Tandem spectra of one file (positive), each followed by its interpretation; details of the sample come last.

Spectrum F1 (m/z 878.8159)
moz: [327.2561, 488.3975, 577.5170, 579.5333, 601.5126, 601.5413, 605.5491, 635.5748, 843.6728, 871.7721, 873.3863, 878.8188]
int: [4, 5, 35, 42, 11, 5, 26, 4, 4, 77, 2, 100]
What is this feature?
triacylglycerol; TG 52:1; C55H104O6; [M+NH4]+. Only the total of carbons and double bonds is known. RT 654 s.
Peak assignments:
488.3975 = C27H54NO6+
577.5170 = C37H69O4+
579.5333 = C37H71O4+
601.5413 = C36H73O6+
605.5491 = C39H73O4+
878.8188 = C55H108NO6+ precursor

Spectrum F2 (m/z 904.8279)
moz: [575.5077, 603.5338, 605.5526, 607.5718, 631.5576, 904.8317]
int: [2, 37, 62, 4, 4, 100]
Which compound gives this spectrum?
Lipid: TG 54:2 (C57H106O6, [M+NH4]+). Sum composition; the individual chains are not resolved. RT 654 s.
Peak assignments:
603.5338 = C39H71O4+
605.5526 = C39H73O4+
607.5718 = C39H75O4+
904.8317 = C57H110NO6+ precursor

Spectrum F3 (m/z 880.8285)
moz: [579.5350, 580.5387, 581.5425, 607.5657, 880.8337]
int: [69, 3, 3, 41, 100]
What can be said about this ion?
Lipid: TG 52:0 (C55H106O6, [M+NH4]+). Sum composition; the individual chains are not resolved. RT 656 s.
Peak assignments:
579.5350 = C37H71O4+
607.5657 = C39H75O4+
880.8337 = C55H110NO6+ precursor

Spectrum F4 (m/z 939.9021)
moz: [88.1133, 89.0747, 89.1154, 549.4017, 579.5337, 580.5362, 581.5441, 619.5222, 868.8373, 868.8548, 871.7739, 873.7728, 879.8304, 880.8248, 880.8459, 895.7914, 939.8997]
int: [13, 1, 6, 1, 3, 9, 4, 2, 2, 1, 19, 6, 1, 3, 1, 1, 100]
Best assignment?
No confident match or formula. RT 657 s.

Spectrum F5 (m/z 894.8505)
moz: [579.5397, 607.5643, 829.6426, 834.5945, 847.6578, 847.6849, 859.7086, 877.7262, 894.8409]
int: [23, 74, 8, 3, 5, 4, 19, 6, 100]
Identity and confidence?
triacylglycerol; TG 53:0; C56H108O6; [M+NH4]+. Only the total of carbons and double bonds is known. RT 674 s.
Peak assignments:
579.5397 = C37H71O4+
607.5643 = C39H75O4+
894.8409 = C56H112NO6+ precursor

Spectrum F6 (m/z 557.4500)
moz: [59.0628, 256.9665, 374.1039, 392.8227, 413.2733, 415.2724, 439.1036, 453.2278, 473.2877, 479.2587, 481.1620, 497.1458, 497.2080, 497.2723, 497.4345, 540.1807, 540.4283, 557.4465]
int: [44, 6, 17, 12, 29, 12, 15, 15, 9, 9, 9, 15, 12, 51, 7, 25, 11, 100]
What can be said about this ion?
Unassigned. RT 723 s.

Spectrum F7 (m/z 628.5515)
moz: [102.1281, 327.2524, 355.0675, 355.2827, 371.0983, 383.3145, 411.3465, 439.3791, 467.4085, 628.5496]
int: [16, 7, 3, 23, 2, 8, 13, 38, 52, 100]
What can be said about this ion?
The ion is C37H74NO6+. (p = 1.00). RT 759 s.
Peak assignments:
327.2524 = C19H35O4+
355.2827 = C21H39O4+
383.3145 = C23H43O4+
411.3465 = C25H47O4+
439.3791 = C27H51O4+
467.4085 = C29H55O4+
628.5496 = C37H74NO6+ precursor

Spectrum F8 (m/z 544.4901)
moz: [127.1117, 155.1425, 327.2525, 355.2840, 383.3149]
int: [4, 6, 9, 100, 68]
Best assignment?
Unknown. RT 794 s.

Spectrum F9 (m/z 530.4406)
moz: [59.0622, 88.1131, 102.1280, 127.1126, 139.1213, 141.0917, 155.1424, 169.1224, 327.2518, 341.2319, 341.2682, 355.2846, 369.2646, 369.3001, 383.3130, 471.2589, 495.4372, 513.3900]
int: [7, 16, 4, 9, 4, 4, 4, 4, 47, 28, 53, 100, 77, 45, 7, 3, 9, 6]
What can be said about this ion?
Tentative composition C30H60NO6+. RT 1040 s.
Peak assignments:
127.1126 = C8H15O+
327.2518 = C19H35O4+
341.2682 = C20H37O4+
355.2846 = C21H39O4+
369.3001 = C22H41O4+

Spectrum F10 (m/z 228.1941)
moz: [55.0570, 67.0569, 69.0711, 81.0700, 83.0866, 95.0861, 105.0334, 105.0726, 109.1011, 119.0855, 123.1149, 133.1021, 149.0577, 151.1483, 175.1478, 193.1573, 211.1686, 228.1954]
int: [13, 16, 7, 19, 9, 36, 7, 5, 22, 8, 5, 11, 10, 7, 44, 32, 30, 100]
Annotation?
The ion is C13H26NO2+. (p = 1.00). RT 1109 s.
Peak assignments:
69.0711 = C5H9+
81.0700 = C6H9+
83.0866 = C6H11+
95.0861 = C7H11+
109.1011 = C8H13+
119.0855 = C9H11+
133.1021 = C10H13+ (loss of C3H13NO2)
151.1483 = C11H19+ (loss of C2H7NO2)
175.1478 = C13H19+ (loss of 2 H2O + NH3)
211.1686 = C13H23O2+ (loss of NH3)
228.1954 = C13H26NO2+ precursor

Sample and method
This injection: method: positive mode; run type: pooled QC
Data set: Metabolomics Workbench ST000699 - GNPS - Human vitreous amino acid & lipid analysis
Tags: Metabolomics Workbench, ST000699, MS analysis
